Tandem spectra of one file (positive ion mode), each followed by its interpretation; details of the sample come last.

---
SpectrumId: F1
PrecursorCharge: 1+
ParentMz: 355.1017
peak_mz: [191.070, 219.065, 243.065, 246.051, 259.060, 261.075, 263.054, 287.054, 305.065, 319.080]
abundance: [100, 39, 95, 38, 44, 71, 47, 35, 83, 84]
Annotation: Ion formula C16H19O9+; adduct and structure open. Elutes at 2.9 min.
Peak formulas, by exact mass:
- 191.070 C11H11O3+ loss of C5H8O6
- 219.065 C12H11O4+ loss of C4H8O5
- 243.065 C14H11O4+ loss of C2H8O5
- 246.051 C13H10O5+•
- 259.060 C14H11O5+ loss of C2H8O4
- 261.075 C14H13O5+ loss of C2H6O4
- 263.054 C13H11O6+ loss of C3H8O3
- 287.054 C15H11O6+ loss of CH8O3
- 305.065 C15H13O7+ loss of CH6O2
- 319.080 C16H15O7+ loss of 2 H2O

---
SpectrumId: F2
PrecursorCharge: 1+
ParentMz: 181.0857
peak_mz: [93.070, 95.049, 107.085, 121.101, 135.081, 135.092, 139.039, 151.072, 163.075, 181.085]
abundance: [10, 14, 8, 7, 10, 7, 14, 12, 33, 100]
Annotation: Ion formula C10H13O3+; adduct and structure open. Elutes at 2.9 min.
Peak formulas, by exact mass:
- 93.070 C7H9+ loss of C3H4O3
- 95.049 C6H7O+ loss of C4H6O2
- 107.085 C8H11+ loss of C2H2O3
- 135.081 C9H11O+ loss of CH2O2
- 139.039 C7H7O3+ loss of C3H6
- 163.075 C10H11O2+ loss of H2O
- 181.085 C10H13O3+ precursor

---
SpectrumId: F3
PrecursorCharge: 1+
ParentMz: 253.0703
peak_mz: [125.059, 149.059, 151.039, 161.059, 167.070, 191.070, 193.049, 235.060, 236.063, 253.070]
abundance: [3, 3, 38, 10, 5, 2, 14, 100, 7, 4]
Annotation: C12H13O6+; most likely C12H12O6 as [M+H]+. No structure assigned. Elutes at 2.9 min.
Ranked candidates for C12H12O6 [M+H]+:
- Cc1cc(O)cc2c1C(=O)CC(O)(CC(=O)O)O2 (in silico), p=10%
- 5-(2,4-dihydroxy-6-methylphenyl)-3,5-dioxopentanoic acid, Cc1cc(O)cc(O)c1C(=O)CC(=O)CC(=O)O, p=6%
- CC1(O)CC(=O)c2c(CC(=O)O)cc(O)cc2O1 (in silico), p=6%
- something else, p=78%
Peak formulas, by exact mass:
- 151.039 C8H7O3+ loss of C4H6O3
- 161.059 C10H9O2+ loss of C2H4O4
- 167.070 C9H11O3+ loss of C3H2O3
- 193.049 C10H9O4+ loss of C2H4O2
- 235.060 C12H11O5+ loss of H2O
- 253.070 C12H13O6+ precursor

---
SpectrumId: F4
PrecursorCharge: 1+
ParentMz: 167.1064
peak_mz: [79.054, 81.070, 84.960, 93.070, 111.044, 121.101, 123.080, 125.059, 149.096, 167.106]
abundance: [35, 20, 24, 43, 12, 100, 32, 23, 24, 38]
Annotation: Precursor ion composition C10H15O2+; no structure assigned. Elutes at 3.0 min.
Peak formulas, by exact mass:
- 79.054 C6H7+ loss of C4H8O2
- 81.070 C6H9+ loss of C4H6O2
- 93.070 C7H9+ loss of C3H6O2
- 111.044 C6H7O2+ loss of C4H8
- 123.080 C8H11O+ loss of C2H4O
- 125.059 C7H9O2+ loss of C3H6
- 149.096 C10H13O+ loss of H2O
- 167.106 C10H15O2+ precursor

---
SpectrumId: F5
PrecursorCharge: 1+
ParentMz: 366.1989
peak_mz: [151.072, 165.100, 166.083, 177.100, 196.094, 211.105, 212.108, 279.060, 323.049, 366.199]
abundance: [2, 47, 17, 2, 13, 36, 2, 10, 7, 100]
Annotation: C16H29N3NaO5+; most likely C16H29N3O5 as [M+Na]+. No structure assigned. Likely class: Carboxylic acids and derivatives. Elutes at 3.0 min.
Ranked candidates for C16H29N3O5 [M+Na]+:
- CC(=O)NCCCCC(NC(=O)C(CC(C)C)NC(C)=O)C(=O)O (in silico), p=11%
- CCC(C)C(NC(C)=O)C(=O)NC(CCCCNC(C)=O)C(=O)O (in silico), p=5%
- something else, p=84%
Peak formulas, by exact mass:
- 151.072 C7H12NaO2+
- 165.100 C7H14N2NaO+
- 166.083 C7H13NNaO2+
- 177.100 C8H14N2NaO+ loss of C8H15NO4
- 196.094 C8H15NNaO3+ loss of C8H14N2O2
- 211.105 C8H16N2NaO3+ loss of C8H13NO2
- 366.199 C16H29N3NaO5+ precursor

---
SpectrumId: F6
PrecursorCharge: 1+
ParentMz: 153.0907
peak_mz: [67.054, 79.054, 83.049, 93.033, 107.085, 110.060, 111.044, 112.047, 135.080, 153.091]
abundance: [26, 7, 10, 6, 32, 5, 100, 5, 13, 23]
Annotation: Ion formula C9H13O2+; adduct and structure open. Elutes at 3.0 min.
Peak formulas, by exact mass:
- 67.054 C5H7+ loss of C4H6O2
- 79.054 C6H7+ loss of C3H6O2
- 83.049 C5H7O+ loss of C4H6O
- 93.033 C6H5O+ loss of C3H8O
- 107.085 C8H11+ loss of CH2O2
- 111.044 C6H7O2+ loss of C3H6
- 135.080 C9H11O+ loss of H2O
- 153.091 C9H13O2+ precursor

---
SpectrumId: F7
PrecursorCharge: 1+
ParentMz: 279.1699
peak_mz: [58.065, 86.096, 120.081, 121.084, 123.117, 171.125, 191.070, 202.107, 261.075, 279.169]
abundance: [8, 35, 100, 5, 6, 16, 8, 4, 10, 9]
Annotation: C15H23N2O3+; most likely C15H22N2O3 as [M+H]+. No structure assigned. Likely class: Carboxylic acids and derivatives. Elutes at 3.0 min.
Peak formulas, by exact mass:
- 58.065 C3H8N+
- 86.096 C5H12N+ loss of C10H11NO3
- 120.081 C8H10N+ loss of C7H13NO3
- 123.117 C9H15+ loss of C6H8N2O3
- 191.070 C11H11O3+ loss of C4H12N2
- 279.169 C15H23N2O3+ precursor

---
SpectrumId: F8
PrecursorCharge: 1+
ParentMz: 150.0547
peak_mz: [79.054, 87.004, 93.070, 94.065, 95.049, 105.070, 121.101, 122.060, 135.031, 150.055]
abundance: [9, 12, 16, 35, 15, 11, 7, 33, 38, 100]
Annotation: Ion formula C8H8NO2+; adduct and structure open. Elutes at 3.0 min.
Peak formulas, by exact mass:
- 79.054 C6H7+ loss of C2HNO2
- 94.065 C6H8N+ loss of C2O2
- 95.049 C6H7O+ loss of C2HNO
- 122.060 C7H8NO+ loss of CO
- 135.031 C7H5NO2+•
- 150.055 C8H8NO2+ precursor

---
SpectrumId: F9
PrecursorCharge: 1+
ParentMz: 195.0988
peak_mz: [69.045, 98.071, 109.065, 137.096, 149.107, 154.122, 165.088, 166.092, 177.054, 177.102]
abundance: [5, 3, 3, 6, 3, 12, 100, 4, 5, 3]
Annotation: Ion formula C7H11N6O+; adduct and structure open. Possibly formed in the source. Elutes at 3.0 min.
Peak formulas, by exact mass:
- 69.045 C3H5N2+ loss of C4H6N4O
- 165.088 C6H9N6+ loss of CH2O

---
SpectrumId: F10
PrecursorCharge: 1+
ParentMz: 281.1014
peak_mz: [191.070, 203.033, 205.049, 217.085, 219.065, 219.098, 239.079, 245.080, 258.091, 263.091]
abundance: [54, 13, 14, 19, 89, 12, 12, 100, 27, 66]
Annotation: Ion C14H17O6+; neutral C14H16O6, RDBE 7; structure open. Elutes at 3.0 min.
Peak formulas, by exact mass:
- 191.070 C11H11O3+ loss of C3H6O3
- 203.033 C11H7O4+ loss of C3H10O2
- 205.049 C11H9O4+ loss of C3H8O2
- 217.085 C13H13O3+ loss of CH2O2 + H2O
- 219.065 C12H11O4+ loss of C2H6O2
- 245.080 C14H13O4+ loss of 2 H2O
- 263.091 C14H15O5+ loss of H2O

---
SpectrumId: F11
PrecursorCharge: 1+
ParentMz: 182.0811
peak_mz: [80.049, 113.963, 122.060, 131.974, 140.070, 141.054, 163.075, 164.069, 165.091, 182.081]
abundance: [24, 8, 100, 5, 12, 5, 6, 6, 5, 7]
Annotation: C9H12NO3+; most likely C9H11NO3 as [M+H]+. No structure assigned. Elutes at 3.0 min.
Peak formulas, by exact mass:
- 80.049 C5H6N+ loss of C4H6O3
- 122.060 C7H8NO+ loss of C2H4O2
- 140.070 C7H10NO2+ loss of C2H2O
- 141.054 C7H9O3+ loss of C2H3N
- 164.069 C9H10NO2+ loss of H2O
- 182.081 C9H12NO3+ precursor

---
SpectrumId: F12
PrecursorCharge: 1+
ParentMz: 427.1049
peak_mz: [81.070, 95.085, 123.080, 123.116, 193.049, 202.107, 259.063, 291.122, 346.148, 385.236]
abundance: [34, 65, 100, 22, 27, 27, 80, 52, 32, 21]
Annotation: C19H23O9S+; most likely C19H22O9S as [M+H]+. No structure assigned. Likely class: Macrolides and analogues. Elutes at 3.1 min.
Ranked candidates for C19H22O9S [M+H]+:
- CC1CCCC(S(=O)CC(=O)C(=O)O)CC(=O)c2c(O)cc(O)cc2CC(=O)O1 (in silico), p=7%
- Cyclosulfoxicurvularin, CC1CCCC2C(C(=O)c3c(O)cc(O)cc3CC(=O)O1)C(O)(C(=O)O)C[S+]2[O-], p=5%
- something else, p=88%
Peak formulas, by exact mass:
- 81.070 C6H9+
- 95.085 C7H11+
- 123.080 C8H11O+
- 123.116 C9H15+
- 193.049 C10H9O4+
- 259.063 C11H15O5S+ loss of C8H8O4
- 291.122 C16H19O5+ loss of C3H4O4S

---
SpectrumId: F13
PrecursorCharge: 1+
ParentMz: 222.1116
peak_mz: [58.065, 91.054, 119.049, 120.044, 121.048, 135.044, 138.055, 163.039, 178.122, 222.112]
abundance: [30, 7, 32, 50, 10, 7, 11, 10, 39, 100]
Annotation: C12H16NO3+; most likely C12H15NO3 as [M+H]+. No structure assigned. Elutes at 3.1 min.
Peak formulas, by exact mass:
- 58.065 C3H8N+ loss of C9H8O3
- 91.054 C7H7+ loss of C5H9NO3
- 119.049 C8H7O+ loss of C4H9NO2
- 120.044 C7H6NO+ loss of C5H10O2
- 135.044 C8H7O2+ loss of C4H9NO
- 138.055 C7H8NO2+ loss of C5H8O
- 163.039 C9H7O3+ loss of C3H9N
- 178.122 C11H16NO+ loss of CO2
- 222.112 C12H16NO3+ precursor

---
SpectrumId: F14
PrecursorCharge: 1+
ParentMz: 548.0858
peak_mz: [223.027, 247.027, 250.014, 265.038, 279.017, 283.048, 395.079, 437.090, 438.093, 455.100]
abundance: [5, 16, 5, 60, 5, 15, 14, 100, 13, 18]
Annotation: Unassigned. Elutes at 3.1 min.

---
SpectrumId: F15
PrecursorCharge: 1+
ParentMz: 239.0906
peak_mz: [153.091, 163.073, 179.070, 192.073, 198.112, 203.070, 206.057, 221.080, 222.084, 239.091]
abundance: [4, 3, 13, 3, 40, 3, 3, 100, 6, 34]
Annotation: C12H15O5+; most likely C12H14O5 as [M+H]+. No structure assigned. Elutes at 3.1 min.
Peak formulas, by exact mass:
- 179.070 C10H11O3+ loss of C2H4O2
- 221.080 C12H13O4+ loss of H2O
- 239.091 C12H15O5+ precursor

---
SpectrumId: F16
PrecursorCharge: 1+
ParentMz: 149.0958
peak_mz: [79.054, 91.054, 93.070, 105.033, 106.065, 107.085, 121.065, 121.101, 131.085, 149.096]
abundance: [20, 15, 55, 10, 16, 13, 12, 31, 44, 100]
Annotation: Ion formula C10H13O+; adduct and structure open. Elutes at 3.2 min.
Peak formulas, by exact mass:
- 79.054 C6H7+ loss of C4H6O
- 91.054 C7H7+ loss of C3H6O
- 93.070 C7H9+ loss of C3H4O
- 105.033 C7H5O+ loss of C3H8
- 107.085 C8H11+ loss of C2H2O
- 121.065 C8H9O+ loss of C2H4
- 131.085 C10H11+ loss of H2O
- 149.096 C10H13O+ precursor

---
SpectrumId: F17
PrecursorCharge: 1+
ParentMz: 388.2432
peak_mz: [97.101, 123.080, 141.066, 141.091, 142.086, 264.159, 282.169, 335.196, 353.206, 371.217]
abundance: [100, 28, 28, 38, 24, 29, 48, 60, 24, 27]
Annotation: C18H34N3O6+; most likely C18H30N2O6 as [M+NH4]+. No structure assigned. Elutes at 3.2 min.
Peak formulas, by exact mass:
- 97.101 C7H13+
- 123.080 C8H11O+
- 141.066 C6H9N2O2+
- 141.091 C8H13O2+
- 142.086 C7H12NO2+
- 264.159 C15H22NO3+ loss of C3H12N2O3
- 282.169 C15H24NO4+ loss of C3H10N2O2
- 335.196 C18H27N2O4+ loss of 2 H2O + NH3
- 353.206 C18H29N2O5+ loss of H2O + NH3
- 371.217 C18H31N2O6+ loss of NH3

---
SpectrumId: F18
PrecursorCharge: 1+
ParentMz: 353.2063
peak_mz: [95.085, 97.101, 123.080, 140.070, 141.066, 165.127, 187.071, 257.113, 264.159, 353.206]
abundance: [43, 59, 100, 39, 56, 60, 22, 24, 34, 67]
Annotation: Ion formula C18H29N2O5+; adduct and structure open. Elutes at 3.2 min.
Peak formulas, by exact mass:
- 95.085 C7H11+
- 97.101 C7H13+
- 123.080 C8H11O+
- 140.070 C7H10NO2+
- 141.066 C6H9N2O2+
- 165.127 C11H17O+ loss of C7H12N2O4
- 187.071 C7H11N2O4+ loss of C11H18O
- 257.113 C11H17N2O5+ loss of C7H12
- 264.159 C15H22NO3+ loss of C3H7NO2
- 353.206 C18H29N2O5+ precursor

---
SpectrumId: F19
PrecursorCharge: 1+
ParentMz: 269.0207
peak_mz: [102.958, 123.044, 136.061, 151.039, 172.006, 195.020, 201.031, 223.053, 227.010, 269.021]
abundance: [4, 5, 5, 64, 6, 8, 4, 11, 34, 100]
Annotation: C12H10ClO5+; most likely C12H9ClO5 as [M+H]+. No structure assigned. Elutes at 3.2 min.
Peak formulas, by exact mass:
- 102.958 C3ClO2+ loss of C9H10O3
- 123.044 C7H7O2+ loss of C5H3ClO3
- 151.039 C8H7O3+ loss of C4H3ClO2
- 195.020 C10H8ClO2+ loss of C2H2O3
- 227.010 C10H8ClO4+ loss of C2H2O
- 269.021 C12H10ClO5+ precursor

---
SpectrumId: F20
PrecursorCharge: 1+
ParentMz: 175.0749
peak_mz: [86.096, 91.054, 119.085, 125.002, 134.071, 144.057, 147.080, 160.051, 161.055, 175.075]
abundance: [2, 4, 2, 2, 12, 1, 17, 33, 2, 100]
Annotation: Ion formula C11H11O2+; adduct and structure open. Elutes at 3.2 min.
Ranked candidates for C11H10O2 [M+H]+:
- 4-Methoxy-1-naphthol, COc1ccc(O)c2ccccc12, p=20%
- 8-Methoxynaphthalene-1-ol, COc1cccc2cccc(O)c12, p=6%
- 5-methoxynaphthalen-1-ol, COc1cccc2c(O)cccc12, p=6%
- something else, p=68%
Peak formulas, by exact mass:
- 91.054 C7H7+ loss of C4H4O2
- 119.085 C9H11+ loss of C2O2
- 147.080 C10H11O+ loss of CO
- 160.051 C10H8O2+•
- 175.075 C11H11O2+ precursor

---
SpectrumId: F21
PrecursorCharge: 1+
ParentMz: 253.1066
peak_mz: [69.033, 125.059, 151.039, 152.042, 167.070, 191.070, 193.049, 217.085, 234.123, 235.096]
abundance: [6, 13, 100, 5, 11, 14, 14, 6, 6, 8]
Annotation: C13H17O5+; most likely C13H16O5 as [M+H]+. No structure assigned. Likely class: Organooxygen compounds. Elutes at 3.2 min.
Peak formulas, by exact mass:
- 69.033 C4H5O+ loss of C9H12O4
- 125.059 C7H9O2+ loss of C6H8O3
- 151.039 C8H7O3+ loss of C5H10O2
- 167.070 C9H11O3+ loss of C4H6O2
- 191.070 C11H11O3+ loss of C2H6O2
- 193.049 C10H9O4+ loss of C3H8O
- 217.085 C13H13O3+ loss of 2 H2O
- 235.096 C13H15O4+ loss of H2O

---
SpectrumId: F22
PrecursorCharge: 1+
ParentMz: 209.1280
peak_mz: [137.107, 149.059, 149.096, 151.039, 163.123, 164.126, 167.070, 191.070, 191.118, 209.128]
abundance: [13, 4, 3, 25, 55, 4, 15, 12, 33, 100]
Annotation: Ion formula C11H17N2O2+; adduct and structure open. Elutes at 3.2 min.
Peak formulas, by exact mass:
- 137.107 C8H13N2+ loss of C3H4O2
- 149.059 C9H9O2+ loss of C2H8N2
- 149.096 C10H13O+ loss of CH4N2O
- 163.123 C10H15N2+ loss of CH2O2
- 191.118 C11H15N2O+ loss of H2O
- 209.128 C11H17N2O2+ precursor

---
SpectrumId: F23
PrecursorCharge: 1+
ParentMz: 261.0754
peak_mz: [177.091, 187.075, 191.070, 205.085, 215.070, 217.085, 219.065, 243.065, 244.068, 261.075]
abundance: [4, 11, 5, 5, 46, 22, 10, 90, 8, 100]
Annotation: Ion formula C14H13O5+; adduct and structure open. Elutes at 3.2 min.
Peak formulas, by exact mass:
- 177.091 C11H13O2+ loss of C3O3
- 187.075 C12H11O2+ loss of C2H2O3
- 191.070 C11H11O3+ loss of C3H2O2
- 205.085 C12H13O3+ loss of C2O2
- 215.070 C13H11O3+ loss of CH2O2
- 217.085 C13H13O3+ loss of CO2
- 219.065 C12H11O4+ loss of C2H2O
- 243.065 C14H11O4+ loss of H2O
- 261.075 C14H13O5+ precursor

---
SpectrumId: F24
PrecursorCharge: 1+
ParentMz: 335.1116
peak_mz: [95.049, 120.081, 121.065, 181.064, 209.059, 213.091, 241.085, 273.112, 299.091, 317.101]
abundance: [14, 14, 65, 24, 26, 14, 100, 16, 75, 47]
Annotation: C17H19O7+ fits the precursor and fragments; [M+H]+ of C17H18O7. Structure not assigned. Elutes at 3.3 min.
Peak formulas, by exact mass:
- 95.049 C6H7O+
- 121.065 C8H9O+
- 181.064 C13H9O+ loss of C4H10O6
- 209.059 C14H9O2+ loss of C3H10O5
- 213.091 C14H13O2+ loss of C3H6O5
- 241.085 C15H13O3+ loss of C2H6O4
- 273.112 C16H17O4+ loss of CH2O3
- 299.091 C17H15O5+ loss of 2 H2O
- 317.101 C17H17O6+ loss of H2O

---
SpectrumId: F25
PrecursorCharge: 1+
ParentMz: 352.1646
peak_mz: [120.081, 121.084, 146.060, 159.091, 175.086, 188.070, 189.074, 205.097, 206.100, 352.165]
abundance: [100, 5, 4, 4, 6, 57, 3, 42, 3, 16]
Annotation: H-phe-trp-oh, C20H21N3O3, [M+H]+, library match (level 2). SMILES NC(Cc1ccccc1)C(=O)NC(Cc1c[nH]c2ccccc12)C(=O)O. (Organic acids and derivatives / Carboxylic acids and derivatives). Elutes at 3.3 min.
Peak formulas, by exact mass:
- 120.081 C8H10N+ phenylalanine immonium
- 146.060 C9H8NO+
- 159.091 C10H11N2+ tryptophan immonium
- 175.086 C10H11N2O+ loss of C10H11NO2
- 188.070 C11H10NO2+ (piece *C(Cc1c[nH]c2ccccc12)C(=O)O)
- 205.097 C11H13N2O2+ (piece *NC(Cc1c[nH]c2ccccc12)C(=O)O)
- 352.165 C20H22N3O3+ precursor

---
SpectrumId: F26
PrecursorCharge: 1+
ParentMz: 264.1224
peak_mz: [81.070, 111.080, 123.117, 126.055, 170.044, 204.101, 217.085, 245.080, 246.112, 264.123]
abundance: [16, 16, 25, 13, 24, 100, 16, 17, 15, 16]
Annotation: C14H18NO4+; most likely C14H17NO4 as [M+H]+. No structure assigned. Elutes at 3.3 min.
Peak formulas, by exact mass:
- 81.070 C6H9+ loss of C8H9NO4
- 111.080 C7H11O+ loss of C7H7NO3
- 123.117 C9H15+ loss of C5H3NO4
- 126.055 C6H8NO2+ loss of C8H10O2
- 170.044 C7H8NO4+ loss of C7H10
- 204.101 C12H14NO2+ loss of C2H4O2
- 217.085 C13H13O3+ loss of CH5NO
- 246.112 C14H16NO3+ loss of H2O
- 264.123 C14H18NO4+ precursor

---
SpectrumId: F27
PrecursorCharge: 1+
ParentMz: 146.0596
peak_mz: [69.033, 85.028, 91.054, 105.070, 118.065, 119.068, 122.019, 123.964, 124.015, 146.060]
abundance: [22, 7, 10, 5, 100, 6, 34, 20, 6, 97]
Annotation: Ion formula C9H8NO+; adduct and structure open. Likely class: Indoles and derivatives. Elutes at 3.3 min.
Peak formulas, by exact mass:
- 69.033 C4H5O+ loss of C5H3N
- 91.054 C7H7+ loss of C2HNO
- 118.065 C8H8N+ loss of CO
- 146.060 C9H8NO+ precursor

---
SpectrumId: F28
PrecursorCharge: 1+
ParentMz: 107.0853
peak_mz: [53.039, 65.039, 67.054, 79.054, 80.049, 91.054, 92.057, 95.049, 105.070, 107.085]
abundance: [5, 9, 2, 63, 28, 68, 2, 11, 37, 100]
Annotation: Ion formula C8H11+; adduct and structure open. Possibly formed in the source. Elutes at 3.3 min.
Peak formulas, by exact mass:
- 53.039 C4H5+ loss of C4H6
- 65.039 C5H5+ loss of C3H6
- 79.054 C6H7+ loss of C2H4
- 91.054 C7H7+ loss of CH4
- 107.085 C8H11+ precursor

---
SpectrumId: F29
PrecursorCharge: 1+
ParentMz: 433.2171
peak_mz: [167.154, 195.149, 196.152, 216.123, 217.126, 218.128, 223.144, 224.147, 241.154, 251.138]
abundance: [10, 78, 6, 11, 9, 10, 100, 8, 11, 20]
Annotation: Unknown. Elutes at 3.3 min.

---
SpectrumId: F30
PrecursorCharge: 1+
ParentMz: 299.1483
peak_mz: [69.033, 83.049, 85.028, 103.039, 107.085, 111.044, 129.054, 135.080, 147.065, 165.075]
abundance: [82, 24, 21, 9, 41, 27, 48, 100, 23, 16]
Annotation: C15H23O6+; most likely C15H22O6 as [M+H]+. No structure assigned. Elutes at 3.3 min.
Ranked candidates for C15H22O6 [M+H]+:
- Cc1ccc(C2OCC(O)C(C(O)C(O)CO)O2)cc1C, p=14%
- Cc1ccc(C2OC(CO)C(O)C(C(O)CO)O2)cc1C, p=11%
- Cc1ccc(C2OCC(O)C(C(O)C(O)CO)O2)c(C)c1, p=5%
- something else, p=70%
Peak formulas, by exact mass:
- 69.033 C4H5O+
- 83.049 C5H7O+
- 85.028 C4H5O2+
- 103.039 C4H7O3+ loss of C11H16O3
- 107.085 C8H11+ loss of C7H12O6
- 111.044 C6H7O2+ loss of C9H16O4
- 129.054 C6H9O3+ loss of C9H14O3
- 135.080 C9H11O+ loss of C6H12O5
- 147.065 C6H11O4+ loss of C9H12O2
- 165.075 C6H13O5+ loss of C9H10O

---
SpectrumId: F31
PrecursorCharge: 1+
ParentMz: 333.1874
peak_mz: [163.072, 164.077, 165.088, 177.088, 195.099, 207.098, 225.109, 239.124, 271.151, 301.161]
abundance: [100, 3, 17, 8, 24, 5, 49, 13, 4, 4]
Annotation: C12H25N6O5+; most likely C12H24N6O5 as [M+H]+. No structure assigned. Elutes at 3.3 min.
Ranked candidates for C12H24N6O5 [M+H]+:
- COCN(COC)c1nc(NCO)nc(N(COC)COC)n1, p=47%
- COCNc1nc(N(CO)COC)nc(N(COC)COC)n1, p=30%
- something else, p=23%
Peak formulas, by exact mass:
- 163.072 C6H7N6+ loss of C6H18O5
- 165.088 C6H9N6+ loss of C6H16O5
- 177.088 C7H9N6+ loss of C5H16O5
- 239.124 C9H15N6O2+ loss of C3H10O3
- 271.151 C10H19N6O3+ loss of C2H6O2

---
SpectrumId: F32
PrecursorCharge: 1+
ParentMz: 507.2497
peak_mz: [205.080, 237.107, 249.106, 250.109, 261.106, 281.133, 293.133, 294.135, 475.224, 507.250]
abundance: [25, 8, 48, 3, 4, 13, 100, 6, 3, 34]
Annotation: No annotation. Elutes at 3.4 min.

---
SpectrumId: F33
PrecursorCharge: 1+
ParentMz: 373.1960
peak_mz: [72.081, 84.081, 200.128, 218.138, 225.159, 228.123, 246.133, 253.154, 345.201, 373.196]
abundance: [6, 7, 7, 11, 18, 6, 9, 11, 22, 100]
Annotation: C17H29N2O7+; most likely C17H28N2O7 as [M+H]+. No structure assigned. Elutes at 3.4 min.
Peak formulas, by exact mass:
- 72.081 C4H10N+
- 84.081 C5H10N+
- 200.128 C10H18NO3+ loss of C7H11NO4
- 218.138 C10H20NO4+ loss of C7H9NO3
- 225.159 C12H21N2O2+ loss of C5H8O5
- 228.123 C11H18NO4+ loss of C6H11NO3
- 246.133 C11H20NO5+ loss of C6H9NO2
- 253.154 C13H21N2O3+ loss of C4H8O4
- 345.201 C16H29N2O6+ loss of CO
- 373.196 C17H29N2O7+ precursor

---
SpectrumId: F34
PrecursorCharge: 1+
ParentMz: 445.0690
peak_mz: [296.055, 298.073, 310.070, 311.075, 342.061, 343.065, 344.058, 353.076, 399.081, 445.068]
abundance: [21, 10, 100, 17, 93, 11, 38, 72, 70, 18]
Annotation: Unassigned. Elutes at 3.4 min.

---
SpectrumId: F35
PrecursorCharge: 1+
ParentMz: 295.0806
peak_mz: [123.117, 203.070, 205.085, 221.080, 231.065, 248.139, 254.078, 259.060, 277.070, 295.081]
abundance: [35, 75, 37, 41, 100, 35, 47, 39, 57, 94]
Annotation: Formula only (level 4): C14H14O7, [M+H]+. Elutes at 3.4 min.
Peak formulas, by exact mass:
- 203.070 C12H11O3+ loss of C2H4O4
- 205.085 C12H13O3+ loss of C2H2O4
- 221.080 C12H13O4+ loss of C2H2O3
- 231.065 C13H11O4+ loss of CH2O2 + H2O
- 254.078 C12H14O6+•
- 259.060 C14H11O5+ loss of 2 H2O
- 277.070 C14H13O6+ loss of H2O
- 295.081 C14H15O7+ precursor

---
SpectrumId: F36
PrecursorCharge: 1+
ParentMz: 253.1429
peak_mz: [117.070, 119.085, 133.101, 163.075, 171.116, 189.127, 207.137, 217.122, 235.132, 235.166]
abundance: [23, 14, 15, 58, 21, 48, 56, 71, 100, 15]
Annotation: C14H21O4+; most likely C14H20O4 as [M+H]+. No structure assigned. Elutes at 3.5 min.
Peak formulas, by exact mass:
- 117.070 C9H9+ loss of C5H12O4
- 119.085 C9H11+ loss of C5H10O4
- 133.101 C10H13+ loss of C4H8O4
- 163.075 C10H11O2+ loss of C4H10O2
- 171.116 C13H15+ loss of CH6O4
- 189.127 C13H17O+ loss of CH2O2 + H2O
- 207.137 C13H19O2+ loss of CH2O2
- 217.122 C14H17O2+ loss of 2 H2O
- 235.132 C14H19O3+ loss of H2O

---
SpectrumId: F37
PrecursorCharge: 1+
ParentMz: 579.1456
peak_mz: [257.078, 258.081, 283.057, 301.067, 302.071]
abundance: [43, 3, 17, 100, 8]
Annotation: Ion formula C28H28NaO12+; adduct and structure open. Elutes at 3.5 min.
Peak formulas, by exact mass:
- 257.078 C13H14NaO4+
- 283.057 C14H12NaO5+
- 301.067 C14H14NaO6+

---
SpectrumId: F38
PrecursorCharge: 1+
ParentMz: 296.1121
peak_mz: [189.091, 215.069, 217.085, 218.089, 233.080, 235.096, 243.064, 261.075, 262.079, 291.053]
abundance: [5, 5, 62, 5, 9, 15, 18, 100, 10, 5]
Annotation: Ion formula C14H18NO6+; adduct and structure open. Elutes at 3.5 min.
Peak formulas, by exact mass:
- 189.091 C12H13O2+ loss of C2H5NO4
- 215.069 C13H11O3+ loss of CH7NO3
- 217.085 C13H13O3+ loss of CH5NO3
- 233.080 C13H13O4+ loss of CH5NO2
- 235.096 C13H15O4+ loss of CH3NO2
- 243.064 C14H11O4+ loss of 2 H2O + NH3
- 261.075 C14H13O5+ loss of H2O + NH3

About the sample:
Source: Alternaria
Instrument: Q Exactive
Preparation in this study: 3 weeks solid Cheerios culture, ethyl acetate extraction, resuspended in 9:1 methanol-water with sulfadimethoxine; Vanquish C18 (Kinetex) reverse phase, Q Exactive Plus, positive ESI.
Material: fungal culture extract
Extract: ethyl acetate
Time: 3 weeks
Method: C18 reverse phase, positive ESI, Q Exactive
Dataset: Chemical and Genetic Fungal Diversity
MassIVE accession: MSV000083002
